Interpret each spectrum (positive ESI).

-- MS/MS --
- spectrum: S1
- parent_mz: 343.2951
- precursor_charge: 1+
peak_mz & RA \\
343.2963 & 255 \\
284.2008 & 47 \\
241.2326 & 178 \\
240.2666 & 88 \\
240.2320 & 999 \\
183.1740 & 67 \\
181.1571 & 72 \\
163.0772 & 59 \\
Ion formula C19H39N2O3+; adduct and structure open. Likely class: Carboxylic acids and derivatives. (p = 0.98). It comes off at 4.8 min.
Peak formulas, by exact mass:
- 181.1571: C12H21O+
- 183.1740: C12H23O+
- 240.2320: C15H30NO+
- 240.2666: C16H34N+
- 343.2963: precursor

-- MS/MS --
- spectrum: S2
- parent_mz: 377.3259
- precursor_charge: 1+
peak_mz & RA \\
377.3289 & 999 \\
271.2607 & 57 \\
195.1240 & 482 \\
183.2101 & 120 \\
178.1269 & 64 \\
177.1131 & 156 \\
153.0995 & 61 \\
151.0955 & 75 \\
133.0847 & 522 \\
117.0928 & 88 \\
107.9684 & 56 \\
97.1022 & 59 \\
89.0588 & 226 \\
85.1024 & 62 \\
Ion C21H45O5+, likely [M+H]+ of C21H44O5; structure open. Likely class: Organooxygen compounds. (p = 0.92). It comes off at 7.3 min.
Peak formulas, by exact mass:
- 85.1024: C6H13+
- 97.1022: C7H13+
- 151.0955: C6H15O4+
- 183.2101: C13H27+
- 195.1240: C8H19O5+
- 271.2607: C17H35O2+
- 377.3289: precursor
Chance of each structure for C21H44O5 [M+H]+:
- 2-[2-[2-(2-tridecoxyethoxy)ethoxy]ethoxy]ethanol, CCCCCCCCCCCCCOCCOCCOCCOCCO, p=43%
- 2-[2-[2-[2-(11-methyldodecoxy)ethoxy]ethoxy]ethoxy]ethanol, CC(C)CCCCCCCCCCOCCOCCOCCOCCO, p=5%
- none of these, p=52%

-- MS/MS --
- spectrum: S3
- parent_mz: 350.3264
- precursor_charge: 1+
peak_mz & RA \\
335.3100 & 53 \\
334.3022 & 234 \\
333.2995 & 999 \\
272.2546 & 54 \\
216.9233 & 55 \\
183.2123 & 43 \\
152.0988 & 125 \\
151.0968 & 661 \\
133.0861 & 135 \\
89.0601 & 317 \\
Ion C19H44NO4+, likely [M+NH4]+ of C19H40O4; structure open. (p = 0.93). It comes off at 7.3 min.
Peak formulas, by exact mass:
- 151.0968: C6H15O4+
- 333.2995: C19H41O4+ (loss of NH3)
Chance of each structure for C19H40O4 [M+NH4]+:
- 2-[2-(2-tridecoxyethoxy)ethoxy]ethanol, CCCCCCCCCCCCCOCCOCCOCCO, p=50%
- none of these, p=50%

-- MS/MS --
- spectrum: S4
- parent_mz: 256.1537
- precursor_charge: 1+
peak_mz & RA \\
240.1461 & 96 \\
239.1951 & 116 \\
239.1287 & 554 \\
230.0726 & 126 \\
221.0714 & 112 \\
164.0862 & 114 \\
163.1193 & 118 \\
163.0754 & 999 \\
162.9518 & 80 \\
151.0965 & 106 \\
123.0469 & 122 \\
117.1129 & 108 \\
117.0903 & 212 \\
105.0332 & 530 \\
Ion C13H22NO4+, likely [M+NH4]+ of C13H18O4; structure open. Likely class: Benzene and substituted derivatives. (p = 0.94). It comes off at 4.2 min.
Peak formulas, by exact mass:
- 105.0332: C7H5O+
- 117.0903: C6H13O2+
- 151.0965: C6H15O4+
- 163.0754: C10H11O2+ (loss of C3H11NO2)
- 239.1287: C13H19O4+ (loss of NH3)
Chance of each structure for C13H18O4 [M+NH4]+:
- COCCOCCCOC(=O)c1ccccc1 (in silico), p=6%
- 1-(1-hydroxypropan-2-yloxy)propan-2-yl benzoate, CC(CO)OCC(C)OC(=O)c1ccccc1, p=4%
- 2-(1-hydroxypropan-2-yloxy)propyl benzoate, CC(CO)OC(C)COC(=O)c1ccccc1, p=3%
- none of these, p=87%

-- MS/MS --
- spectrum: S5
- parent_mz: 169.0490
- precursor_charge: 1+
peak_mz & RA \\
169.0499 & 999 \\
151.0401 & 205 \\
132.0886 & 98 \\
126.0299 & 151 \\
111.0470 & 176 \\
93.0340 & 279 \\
Ion C8H9O4+, likely [M+H]+ of C8H8O4; structure open. (p = 0.93). It comes off at 2.2 min.
Peak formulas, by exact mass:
- 93.0340: C6H5O+ (loss of C2H4O3)
- 151.0401: C8H7O3+ (loss of H2O)
- 169.0499: precursor
Chance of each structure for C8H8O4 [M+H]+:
- 3-Methoxysalicylic acid, COc1cccc(C(=O)O)c1O, p=34%
- 3-[cyclopropyl(hydroxy)methylidene]oxolane-2,4-dione, O=C1COC(=O)C1=C(O)C1CC1, p=6%
- none of these, p=60%

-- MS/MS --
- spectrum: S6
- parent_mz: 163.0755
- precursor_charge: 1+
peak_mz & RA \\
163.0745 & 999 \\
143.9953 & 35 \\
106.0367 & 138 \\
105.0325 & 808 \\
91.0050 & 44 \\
Ion C10H11O2+, likely [M+H]+ of C10H10O2; structure open. (p = 0.96). It comes off at 6.3 min.
Peak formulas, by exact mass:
- 105.0325: C7H5O+ (loss of C3H6O)
- 163.0745: precursor
Chance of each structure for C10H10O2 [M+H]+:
- Benzoylacetone, CC(=O)CC(=O)c1ccccc1, p=44%
- 1-(7-methoxycyclohepta-1,3,4,6-tetraen-1-yl)ethanone, COC1=CC=C=CC=C1C(C)=O, p=15%
- Allyl benzoate, C=CCOC(=O)c1ccccc1, p=13%
- none of these, p=28%

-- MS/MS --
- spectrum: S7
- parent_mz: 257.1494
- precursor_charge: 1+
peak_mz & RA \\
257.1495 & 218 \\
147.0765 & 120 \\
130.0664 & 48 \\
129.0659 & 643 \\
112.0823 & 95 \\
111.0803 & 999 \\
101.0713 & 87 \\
Ion C12H21N2O4+, likely [M+H]+ of C12H20N2O4; structure open. (p = 0.97). It comes off at 2.9 min.
Peak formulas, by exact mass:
- 101.0713: C4H9N2O+
- 111.0803: C7H11O+
- 129.0659: C5H9N2O2+
- 147.0765: C5H11N2O3+
- 257.1495: precursor
Chance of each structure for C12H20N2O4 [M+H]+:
- N(2)-[(2E)-3-methylhex-2-enoyl]-glutamine, CCCC(C)=CC(=O)NC(CCC(N)=O)C(=O)O, p=30%
- none of these, p=70%

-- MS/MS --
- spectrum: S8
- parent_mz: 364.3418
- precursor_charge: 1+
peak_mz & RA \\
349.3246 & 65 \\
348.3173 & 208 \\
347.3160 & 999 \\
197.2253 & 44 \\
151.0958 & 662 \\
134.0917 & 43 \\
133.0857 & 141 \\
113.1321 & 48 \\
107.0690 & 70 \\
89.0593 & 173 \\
Ion C20H46NO4+, likely [M+NH4]+ of C20H42O4; structure open. Likely class: Organooxygen compounds. (p = 0.95). It comes off at 7.6 min.
Peak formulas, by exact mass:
- 107.0690: C4H11O3+
- 113.1321: C8H17+
- 151.0958: C6H15O4+
- 197.2253: C14H29+
- 347.3160: C20H43O4+ (loss of NH3)
Chance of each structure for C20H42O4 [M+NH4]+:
- 2-[2-(2-tetradecoxyethoxy)ethoxy]ethanol, CCCCCCCCCCCCCCOCCOCCOCCO, p=47%
- none of these, p=53%

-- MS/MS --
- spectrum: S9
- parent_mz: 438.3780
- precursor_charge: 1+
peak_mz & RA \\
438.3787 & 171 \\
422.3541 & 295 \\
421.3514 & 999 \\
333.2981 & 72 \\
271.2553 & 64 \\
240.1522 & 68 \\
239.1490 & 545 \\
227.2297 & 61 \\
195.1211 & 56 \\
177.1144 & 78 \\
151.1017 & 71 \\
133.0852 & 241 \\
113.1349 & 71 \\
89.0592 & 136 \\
Ion C23H52NO6+, likely [M+NH4]+ of C23H48O6; structure open. Likely class: Organooxygen compounds. (p = 0.93). It comes off at 7.2 min.
Peak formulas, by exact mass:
- 195.1211: C8H19O5+
- 239.1490: C10H23O6+
- 333.2981: C19H41O4+
- 421.3514: C23H49O6+ (loss of NH3)
- 438.3787: precursor
Chance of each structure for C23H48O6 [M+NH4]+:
- 2-[2-[2-[2-(2-tridecoxyethoxy)ethoxy]ethoxy]ethoxy]ethanol, CCCCCCCCCCCCCOCCOCCOCCOCCOCCO, p=37%
- CCCCCCCCCCC(C)COCCOCCOCCOCCOCCO (in silico), p=3%
- none of these, p=60%

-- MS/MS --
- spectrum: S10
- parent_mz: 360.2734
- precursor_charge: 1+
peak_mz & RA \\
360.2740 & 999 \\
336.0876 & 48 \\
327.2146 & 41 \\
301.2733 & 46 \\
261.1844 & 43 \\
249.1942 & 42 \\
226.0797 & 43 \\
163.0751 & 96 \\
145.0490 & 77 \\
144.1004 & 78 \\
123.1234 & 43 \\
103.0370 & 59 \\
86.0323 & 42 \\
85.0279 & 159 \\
Level 3: CAR 12:0;O | C19H37NO5 | [M+H]+. It comes off at 4.5 min.
Peak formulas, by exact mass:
- 85.0279: C4H5O2+
- 144.1004: C7H14NO2+
- 145.0490: C6H9O4+
- 163.0751: C10H11O2+
- 261.1844: C17H25O2+ (loss of C2H13NO3)
- 301.2733: C18H37O3+ (loss of CHNO2)
- 360.2740: precursor

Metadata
Organism: Homo sapiens
Instrument: maXis
Treatment: personal products resumed
Material: skin swab, Armpit
Method: C18 positive ESI, maXis Q-TOF
Clinical group: healthy
Time: week 9
Project: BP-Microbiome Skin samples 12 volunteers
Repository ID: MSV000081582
